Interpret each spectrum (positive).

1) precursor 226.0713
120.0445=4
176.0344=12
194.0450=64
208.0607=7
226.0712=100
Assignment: C10H12NO5+; most likely C10H11NO5 as [M+H]+. No structure assigned. Retention 2.9 min.
Fragment ions: 226.0712: C10H12NO5+ (precursor); 208.0607: C10H10NO4+ (H2O lost); 194.0450: C9H8NO4+ (CH4O lost); 176.0344: C9H6NO3+ (CH6O2 lost); 120.0445: C7H6NO+

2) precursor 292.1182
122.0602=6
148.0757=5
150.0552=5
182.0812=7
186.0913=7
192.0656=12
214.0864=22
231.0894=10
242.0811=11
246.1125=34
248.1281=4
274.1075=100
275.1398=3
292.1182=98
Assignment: The ion is C15H18NO5+. Retention 3.0 min.
Fragment ions: 292.1182: C15H18NO5+ (precursor); 274.1075: C15H16NO4+ (H2O lost); 248.1281: C14H18NO3+ (CO2 lost); 246.1125: C14H16NO3+ (CH2O2 lost); 242.0811: C14H12NO3+ (CH6O2 lost); 231.0894: C13H13NO3+•; 214.0864: C13H12NO2+ (C2H6O3 lost); 192.0656: C10H10NO3+; 186.0913: C12H12NO+; 182.0812: C9H12NO3+; 150.0552: C8H8NO2+; 148.0757: C9H10NO+; 122.0602: C7H8NO+

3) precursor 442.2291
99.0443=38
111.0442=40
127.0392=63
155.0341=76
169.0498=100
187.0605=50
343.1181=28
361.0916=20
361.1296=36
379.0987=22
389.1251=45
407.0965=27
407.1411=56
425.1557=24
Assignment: C18H36NO11+; most likely C18H32O11 as [M+NH4]+. No structure assigned. Retention 3.0 min.
Fragment ions: 187.0605: C8H11O5+; 169.0498: C8H9O4+; 155.0341: C7H7O4+; 127.0392: C6H7O3+; 111.0442: C6H7O2+; 99.0443: C5H7O2+

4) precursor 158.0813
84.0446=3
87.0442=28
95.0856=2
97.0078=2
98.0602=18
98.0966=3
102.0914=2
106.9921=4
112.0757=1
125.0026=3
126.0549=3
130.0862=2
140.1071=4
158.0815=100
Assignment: The ion is C7H12NO3+. Retention 3.1 min.
Fragment ions: 158.0815: C7H12NO3+ (precursor); 130.0862: C6H12NO2+ (CO lost); 126.0549: C6H8NO2+ (CH4O lost); 112.0757: C6H10NO+ (CH2O2 lost); 102.0914: C5H12NO+ (C2O2 lost); 98.0602: C5H8NO+ (C2H4O2 lost); 87.0442: C4H7O2+ (C3H5NO lost); 84.0446: C4H6NO+ (C3H6O2 lost)

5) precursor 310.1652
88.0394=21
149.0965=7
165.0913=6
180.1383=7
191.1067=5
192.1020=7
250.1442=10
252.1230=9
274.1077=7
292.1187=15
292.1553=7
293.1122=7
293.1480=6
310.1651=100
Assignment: The ion is C16H24NO5+. Retention 3.1 min.
Fragment ions: 310.1651: C16H24NO5+ (precursor); 292.1553: C16H22NO4+ (H2O lost); 252.1230: C13H18NO4+ (C3H6O lost); 250.1442: C14H20NO3+ (C2H4O2 lost); 192.1020: C11H14NO2+; 191.1067: C12H15O2+; 180.1383: C11H18NO+; 165.0913: C10H13O2+; 149.0965: C10H13O+; 88.0394: C3H6NO2+

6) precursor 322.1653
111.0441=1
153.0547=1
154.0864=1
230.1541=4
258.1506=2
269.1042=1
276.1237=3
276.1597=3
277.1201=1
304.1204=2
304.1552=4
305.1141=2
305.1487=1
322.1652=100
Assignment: The ion is C17H24NO5+. Retention 3.1 min.
Fragment ions: 322.1652: C17H24NO5+ (precursor); 304.1552: C17H22NO4+ (H2O lost); 276.1597: C16H22NO3+ (CH2O2 lost); 276.1237: C15H18NO4+ (C2H6O lost); 230.1541: C15H20NO+ (C2H4O4 lost); 154.0864: C8H12NO2+; 153.0547: C8H9O3+; 111.0441: C6H7O2+

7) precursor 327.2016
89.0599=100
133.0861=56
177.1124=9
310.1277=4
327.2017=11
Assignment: The ion is C14H31O8+. Retention 3.2 min.
Fragment ions: 327.2017: C14H31O8+ (precursor); 177.1124: C8H17O4+; 133.0861: C6H13O3+; 89.0599: C4H9O2+

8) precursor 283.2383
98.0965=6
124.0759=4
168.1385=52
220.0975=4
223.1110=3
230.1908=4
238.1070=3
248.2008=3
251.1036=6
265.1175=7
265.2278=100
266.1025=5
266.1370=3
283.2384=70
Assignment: The ion is C16H31N2O2+. Retention 3.3 min.
Fragment ions: 283.2384: C16H31N2O2+ (precursor); 265.2278: C16H29N2O+ (H2O lost); 168.1385: C10H18NO+; 124.0759: C7H10NO+; 98.0965: C6H12N+

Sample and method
Source given for the study: Ocean Environmental Samples
Acquired on: Q Exactive
Study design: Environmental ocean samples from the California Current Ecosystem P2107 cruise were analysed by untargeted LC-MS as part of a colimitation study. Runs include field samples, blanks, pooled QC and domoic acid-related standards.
Method: Q Exactive
Title: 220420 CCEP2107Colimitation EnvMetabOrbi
Keywords: Ocean
